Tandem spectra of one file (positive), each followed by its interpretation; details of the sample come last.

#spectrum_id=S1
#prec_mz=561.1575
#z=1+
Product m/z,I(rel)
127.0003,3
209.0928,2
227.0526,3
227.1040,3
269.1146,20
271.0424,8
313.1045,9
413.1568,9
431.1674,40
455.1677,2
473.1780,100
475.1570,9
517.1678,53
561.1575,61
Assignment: Likely formula C25H30O13 ([M+Na]+, ion C25H30NaO13+). It comes off at 356 s.
Peak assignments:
- 269.1146 C15H18NaO3+
- 271.0424 C9H12NaO8+
- 313.1045 C16H18NaO5+
- 413.1568 C21H26NaO7+
- 431.1674 C21H28NaO8+
- 473.1780 C23H30NaO9+ loss of C2O4
- 475.1570 C22H28NaO10+ loss of C3H2O3
- 517.1678 C24H30NaO11+ loss of CO2
- 561.1575 precursor

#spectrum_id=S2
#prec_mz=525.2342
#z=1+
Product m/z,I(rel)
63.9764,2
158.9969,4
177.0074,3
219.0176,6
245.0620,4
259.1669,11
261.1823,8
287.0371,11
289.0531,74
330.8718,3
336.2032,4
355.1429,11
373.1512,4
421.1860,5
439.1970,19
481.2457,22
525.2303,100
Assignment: Likely formula C24H38O11 ([M+Na]+, ion C24H38NaO11+). It comes off at 357 s.
Peak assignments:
- 259.1669 C15H24NaO2+
- 261.1823 C15H26NaO2+
- 287.0371 C9H12NaO9+
- 289.0531 C9H14NaO9+
- 373.1512 C17H25O9+
- 421.1860 C22H29O8+
- 439.1970 C22H31O9+ loss of C2H7NaO2
- 525.2303 precursor

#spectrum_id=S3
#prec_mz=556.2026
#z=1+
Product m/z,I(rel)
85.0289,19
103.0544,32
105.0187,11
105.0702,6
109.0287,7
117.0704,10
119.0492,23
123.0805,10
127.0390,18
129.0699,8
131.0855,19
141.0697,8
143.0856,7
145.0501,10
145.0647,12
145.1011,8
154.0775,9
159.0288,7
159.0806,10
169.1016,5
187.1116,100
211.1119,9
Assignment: Likely formula C25H30O13 ([M+NH4]+, ion C25H34NO13+). It comes off at 358 s.
Peak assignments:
- 85.0289 C4H5O2+
- 103.0544 C8H7+
- 105.0187 C3H5O4+
- 105.0702 C8H9+
- 109.0287 C6H5O2+
- 117.0704 C9H9+
- 119.0492 C8H7O+
- 123.0805 C8H11O+
- 127.0390 C6H7O3+
- 129.0699 C10H9+
- 131.0855 C10H11+
- 141.0697 C11H9+
- 143.0856 C11H11+
- 145.0501 C6H9O4+
- 145.0647 C10H9O+
- 145.1011 C11H13+
- 159.0288 C6H7O5+
- 159.0806 C11H11O+
- 169.1016 C13H13+
- 187.1116 C13H15O+
- 211.1119 C15H15O+

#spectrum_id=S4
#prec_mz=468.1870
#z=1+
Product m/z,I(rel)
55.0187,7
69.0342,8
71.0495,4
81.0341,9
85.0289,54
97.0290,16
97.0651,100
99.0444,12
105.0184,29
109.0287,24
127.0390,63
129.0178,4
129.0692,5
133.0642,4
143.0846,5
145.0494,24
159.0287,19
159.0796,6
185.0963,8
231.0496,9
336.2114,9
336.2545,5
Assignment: Likely formula C22H26O10 ([M+NH4]+, ion C22H30NO10+). It comes off at 363 s.
Peak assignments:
- 55.0187 C3H3O+
- 69.0342 C4H5O+
- 71.0495 C4H7O+
- 81.0341 C5H5O+
- 85.0289 C4H5O2+
- 97.0290 C5H5O2+
- 97.0651 C6H9O+
- 99.0444 C5H7O2+
- 105.0184 C3H5O4+
- 109.0287 C6H5O2+
- 127.0390 C6H7O3+
- 129.0692 C10H9+
- 145.0494 C6H9O4+
- 159.0287 C6H7O5+
- 185.0963 C13H13O+
- 231.0496 C9H11O7+

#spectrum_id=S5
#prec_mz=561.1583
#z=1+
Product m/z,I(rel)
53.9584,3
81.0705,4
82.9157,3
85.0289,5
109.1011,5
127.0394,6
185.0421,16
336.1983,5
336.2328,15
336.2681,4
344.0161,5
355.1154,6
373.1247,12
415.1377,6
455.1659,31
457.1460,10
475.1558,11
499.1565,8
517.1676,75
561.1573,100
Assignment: Likely formula C25H30O13 ([M+Na]+, ion C25H30NaO13+). It comes off at 376 s.
Peak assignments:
- 81.0705 C6H9+
- 85.0289 C4H5O2+
- 109.1011 C8H13+
- 127.0394 C6H7O3+
- 185.0421 C6H10NaO5+
- 355.1154 C18H20NaO6+
- 373.1247 C18H22NaO7+
- 455.1659 C23H28NaO8+
- 457.1460 C22H26NaO9+
- 475.1558 C22H28NaO10+ loss of C3H2O3
- 499.1565 C24H28NaO10+ loss of CH2O3
- 517.1676 C24H30NaO11+ loss of CO2
- 561.1573 precursor

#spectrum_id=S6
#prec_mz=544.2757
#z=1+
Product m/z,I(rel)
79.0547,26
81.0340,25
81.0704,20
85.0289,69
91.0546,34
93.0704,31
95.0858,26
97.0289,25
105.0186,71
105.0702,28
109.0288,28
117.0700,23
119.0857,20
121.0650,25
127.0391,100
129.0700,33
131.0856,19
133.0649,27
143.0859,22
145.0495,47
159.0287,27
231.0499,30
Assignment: Likely formula C26H38O11 ([M+NH4]+, ion C26H42NO11+). It comes off at 377 s.
Peak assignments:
- 79.0547 C6H7+
- 81.0340 C5H5O+
- 81.0704 C6H9+
- 85.0289 C4H5O2+
- 91.0546 C7H7+
- 93.0704 C7H9+
- 95.0858 C7H11+
- 97.0289 C5H5O2+
- 105.0186 C3H5O4+
- 105.0702 C8H9+
- 109.0288 C6H5O2+
- 117.0700 C9H9+
- 119.0857 C9H11+
- 121.0650 C8H9O+
- 127.0391 C6H7O3+
- 129.0700 C10H9+
- 131.0856 C10H11+
- 133.0649 C9H9O+
- 143.0859 C11H11+
- 145.0495 C6H9O4+
- 159.0287 C6H7O5+
- 231.0499 C9H11O7+

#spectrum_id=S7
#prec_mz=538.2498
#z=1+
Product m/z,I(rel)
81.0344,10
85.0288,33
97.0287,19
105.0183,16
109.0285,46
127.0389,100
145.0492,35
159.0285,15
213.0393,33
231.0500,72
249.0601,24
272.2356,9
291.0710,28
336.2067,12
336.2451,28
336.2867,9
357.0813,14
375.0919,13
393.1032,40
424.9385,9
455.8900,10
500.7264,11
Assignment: Likely formula C23H36O13 ([M+NH4]+, ion C23H40NO13+). It comes off at 381 s.
Peak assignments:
- 81.0344 C5H5O+
- 85.0288 C4H5O2+
- 97.0287 C5H5O2+
- 105.0183 C3H5O4+
- 109.0285 C6H5O2+
- 127.0389 C6H7O3+
- 145.0492 C6H9O4+
- 159.0285 C6H7O5+
- 213.0393 C9H9O6+
- 231.0500 C9H11O7+
- 249.0601 C9H13O8+
- 291.0710 C11H15O9+
- 393.1032 C15H21O12+

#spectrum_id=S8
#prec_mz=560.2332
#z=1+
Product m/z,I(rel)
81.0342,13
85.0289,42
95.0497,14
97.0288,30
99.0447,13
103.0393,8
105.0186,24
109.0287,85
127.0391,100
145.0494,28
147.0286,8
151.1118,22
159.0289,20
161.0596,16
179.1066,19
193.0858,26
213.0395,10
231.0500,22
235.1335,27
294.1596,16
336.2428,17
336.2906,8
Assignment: Likely formula C25H34O13 ([M+NH4]+, ion C25H38NO13+). It comes off at 382 s.
Peak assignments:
- 81.0342 C5H5O+
- 85.0289 C4H5O2+
- 95.0497 C6H7O+
- 97.0288 C5H5O2+
- 99.0447 C5H7O2+
- 103.0393 C4H7O3+
- 105.0186 C3H5O4+
- 109.0287 C6H5O2+
- 127.0391 C6H7O3+
- 145.0494 C6H9O4+
- 147.0286 C5H7O5+
- 151.1118 C10H15O+
- 159.0289 C6H7O5+
- 161.0596 C10H9O2+
- 179.1066 C11H15O2+
- 193.0858 C11H13O3+
- 213.0395 C9H9O6+
- 231.0500 C9H11O7+
- 235.1335 C14H19O3+

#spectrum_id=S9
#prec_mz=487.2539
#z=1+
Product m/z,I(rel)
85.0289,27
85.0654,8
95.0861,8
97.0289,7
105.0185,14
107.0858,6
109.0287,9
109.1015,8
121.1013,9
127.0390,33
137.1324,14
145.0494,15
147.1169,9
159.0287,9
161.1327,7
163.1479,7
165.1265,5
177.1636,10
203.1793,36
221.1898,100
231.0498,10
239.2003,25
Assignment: Composition C24H39O10+; not identified further. It comes off at 389 s.
Peak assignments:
- 85.0289 C4H5O2+
- 85.0654 C5H9O+
- 95.0861 C7H11+
- 97.0289 C5H5O2+
- 105.0185 C3H5O4+
- 107.0858 C8H11+
- 109.0287 C6H5O2+
- 109.1015 C8H13+
- 121.1013 C9H13+
- 127.0390 C6H7O3+
- 137.1324 C10H17+
- 145.0494 C6H9O4+
- 147.1169 C11H15+
- 159.0287 C6H7O5+
- 161.1327 C12H17+
- 163.1479 C12H19+
- 177.1636 C13H21+
- 203.1793 C15H23+
- 221.1898 C15H25O+
- 231.0498 C9H11O7+
- 239.2003 C15H27O2+

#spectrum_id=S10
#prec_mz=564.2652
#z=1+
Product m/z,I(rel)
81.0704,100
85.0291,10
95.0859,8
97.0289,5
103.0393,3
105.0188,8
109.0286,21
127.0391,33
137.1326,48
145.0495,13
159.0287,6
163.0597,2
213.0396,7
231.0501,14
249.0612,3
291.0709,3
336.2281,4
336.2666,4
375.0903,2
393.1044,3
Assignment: Likely formula C25H38O13 ([M+NH4]+, ion C25H42NO13+). It comes off at 395 s.
Peak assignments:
- 81.0704 C6H9+
- 85.0291 C4H5O2+
- 95.0859 C7H11+
- 97.0289 C5H5O2+
- 105.0188 C3H5O4+
- 109.0286 C6H5O2+
- 127.0391 C6H7O3+
- 137.1326 C10H17+
- 145.0495 C6H9O4+
- 159.0287 C6H7O5+
- 213.0396 C9H9O6+
- 231.0501 C9H11O7+

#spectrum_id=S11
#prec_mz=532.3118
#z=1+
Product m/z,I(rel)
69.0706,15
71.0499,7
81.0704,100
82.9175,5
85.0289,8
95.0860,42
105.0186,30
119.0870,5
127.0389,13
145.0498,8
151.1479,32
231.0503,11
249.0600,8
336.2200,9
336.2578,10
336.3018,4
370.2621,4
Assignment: Likely formula C26H42O10 ([M+NH4]+, ion C26H46NO10+). It comes off at 397 s.
Peak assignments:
- 69.0706 C5H9+
- 71.0499 C4H7O+
- 81.0704 C6H9+
- 85.0289 C4H5O2+
- 95.0860 C7H11+
- 105.0186 C3H5O4+
- 127.0389 C6H7O3+
- 145.0498 C6H9O4+
- 151.1479 C11H19+
- 231.0503 C9H11O7+
- 249.0600 C9H13O8+

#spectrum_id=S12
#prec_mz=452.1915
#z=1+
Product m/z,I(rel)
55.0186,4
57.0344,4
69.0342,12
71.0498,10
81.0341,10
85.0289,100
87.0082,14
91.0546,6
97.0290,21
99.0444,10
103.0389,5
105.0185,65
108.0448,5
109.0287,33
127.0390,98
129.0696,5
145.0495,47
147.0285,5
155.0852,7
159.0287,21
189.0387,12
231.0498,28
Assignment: Likely formula C22H26O9 ([M+NH4]+, ion C22H30NO9+). It comes off at 398 s.
Peak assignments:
- 55.0186 C3H3O+
- 57.0344 C3H5O+
- 69.0342 C4H5O+
- 71.0498 C4H7O+
- 81.0341 C5H5O+
- 85.0289 C4H5O2+
- 87.0082 C3H3O3+
- 91.0546 C7H7+
- 97.0290 C5H5O2+
- 99.0444 C5H7O2+
- 103.0389 C4H7O3+
- 105.0185 C3H5O4+
- 109.0287 C6H5O2+
- 127.0390 C6H7O3+
- 129.0696 C10H9+
- 145.0495 C6H9O4+
- 147.0285 C5H7O5+
- 155.0852 C12H11+
- 159.0287 C6H7O5+
- 189.0387 C7H9O6+
- 231.0498 C9H11O7+

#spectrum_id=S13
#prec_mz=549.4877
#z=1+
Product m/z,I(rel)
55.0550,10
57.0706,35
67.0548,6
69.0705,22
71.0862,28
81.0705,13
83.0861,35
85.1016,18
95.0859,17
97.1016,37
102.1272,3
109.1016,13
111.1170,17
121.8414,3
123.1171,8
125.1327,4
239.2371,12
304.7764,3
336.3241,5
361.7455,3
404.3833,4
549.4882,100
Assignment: Composition C35H65O4+; not identified further. It comes off at 427 s.
Peak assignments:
- 55.0550 C4H7+
- 57.0706 C4H9+
- 67.0548 C5H7+
- 69.0705 C5H9+
- 71.0862 C5H11+
- 81.0705 C6H9+
- 83.0861 C6H11+
- 85.1016 C6H13+
- 95.0859 C7H11+
- 97.1016 C7H13+
- 109.1016 C8H13+
- 111.1170 C8H15+
- 123.1171 C9H15+
- 125.1327 C9H17+
- 239.2371 C16H31O+
- 549.4882 precursor

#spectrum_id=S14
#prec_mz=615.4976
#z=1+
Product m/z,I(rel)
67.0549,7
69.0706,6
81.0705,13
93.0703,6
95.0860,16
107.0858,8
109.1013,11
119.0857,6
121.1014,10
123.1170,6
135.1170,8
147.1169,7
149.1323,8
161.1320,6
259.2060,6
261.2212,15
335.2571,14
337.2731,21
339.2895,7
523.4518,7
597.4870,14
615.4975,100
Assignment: Likely formula C39H66O5 ([M+H]+, ion C39H67O5+). Class: Glycerolipids. It comes off at 446 s.
Peak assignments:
- 67.0549 C5H7+
- 69.0706 C5H9+
- 81.0705 C6H9+
- 93.0703 C7H9+
- 95.0860 C7H11+
- 107.0858 C8H11+
- 109.1013 C8H13+
- 119.0857 C9H11+
- 121.1014 C9H13+
- 123.1170 C9H15+
- 135.1170 C10H15+
- 147.1169 C11H15+
- 149.1323 C11H17+
- 161.1320 C12H17+
- 259.2060 C18H27O+
- 261.2212 C18H29O+
- 335.2571 C21H35O3+
- 337.2731 C21H37O3+
- 339.2895 C21H39O3+
- 523.4518 C36H59O2+ loss of C3H8O3
- 597.4870 C39H65O4+ loss of H2O
- 615.4975 precursor

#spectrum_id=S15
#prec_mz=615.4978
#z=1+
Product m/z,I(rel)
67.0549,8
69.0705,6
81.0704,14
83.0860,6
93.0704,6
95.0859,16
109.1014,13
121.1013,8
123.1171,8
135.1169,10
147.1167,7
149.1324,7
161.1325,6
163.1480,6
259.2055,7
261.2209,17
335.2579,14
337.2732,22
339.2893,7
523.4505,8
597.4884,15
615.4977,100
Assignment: Likely formula C39H66O5 ([M+H]+, ion C39H67O5+). It comes off at 472 s.
Peak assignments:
- 67.0549 C5H7+
- 69.0705 C5H9+
- 81.0704 C6H9+
- 83.0860 C6H11+
- 93.0704 C7H9+
- 95.0859 C7H11+
- 109.1014 C8H13+
- 121.1013 C9H13+
- 123.1171 C9H15+
- 135.1169 C10H15+
- 147.1167 C11H15+
- 149.1324 C11H17+
- 161.1325 C12H17+
- 163.1480 C12H19+
- 259.2055 C18H27O+
- 261.2209 C18H29O+
- 335.2579 C21H35O3+
- 337.2732 C21H37O3+
- 339.2893 C21H39O3+
- 523.4505 C36H59O2+ loss of C3H8O3
- 597.4884 C39H65O4+ loss of H2O
- 615.4977 precursor

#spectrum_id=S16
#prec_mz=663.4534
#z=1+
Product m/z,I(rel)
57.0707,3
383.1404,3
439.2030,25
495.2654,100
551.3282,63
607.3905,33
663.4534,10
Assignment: [M+H]+, C42H63O4P, CC(C)(C)c1ccc(OP(=O)(Oc2ccc(C(C)(C)C)cc2C(C)(C)C)Oc2ccc(C(C)(C)C)cc2C(C)(C)C)c(C(C)(C)C)c1, Tris(2,4-di-tert-butylphenyl)phosphate [level 2]. It comes off at 490 s.
Peak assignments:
- 383.1404 C22H24O4P+
- 439.2030 C26H32O4P+
- 495.2654 C30H40O4P+
- 551.3282 C34H48O4P+
- 607.3905 C38H56O4P+ loss of C4H8
- 663.4534 precursor

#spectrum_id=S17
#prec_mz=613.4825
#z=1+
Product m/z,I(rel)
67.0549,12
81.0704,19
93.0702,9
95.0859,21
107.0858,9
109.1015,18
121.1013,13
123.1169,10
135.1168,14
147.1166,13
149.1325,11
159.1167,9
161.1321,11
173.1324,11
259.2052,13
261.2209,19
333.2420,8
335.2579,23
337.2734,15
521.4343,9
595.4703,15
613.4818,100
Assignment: Likely formula C39H64O5 ([M+H]+, ion C39H65O5+). It comes off at 505 s.
Peak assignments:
- 67.0549 C5H7+
- 81.0704 C6H9+
- 93.0702 C7H9+
- 95.0859 C7H11+
- 107.0858 C8H11+
- 109.1015 C8H13+
- 121.1013 C9H13+
- 123.1169 C9H15+
- 135.1168 C10H15+
- 147.1166 C11H15+
- 149.1325 C11H17+
- 159.1167 C12H15+
- 161.1321 C12H17+
- 173.1324 C13H17+
- 259.2052 C18H27O+
- 261.2209 C18H29O+
- 333.2420 C21H33O3+
- 335.2579 C21H35O3+
- 337.2734 C21H37O3+
- 521.4343 C36H57O2+ loss of C3H8O3
- 595.4703 C39H63O4+ loss of H2O
- 613.4818 precursor

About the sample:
Species: Leucanthemum
Instrument: Orbitrap Fusion
Material: stem
Setting: botanical garden, adult live plants
Study: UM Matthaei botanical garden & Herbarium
Keywords: Plant peptides
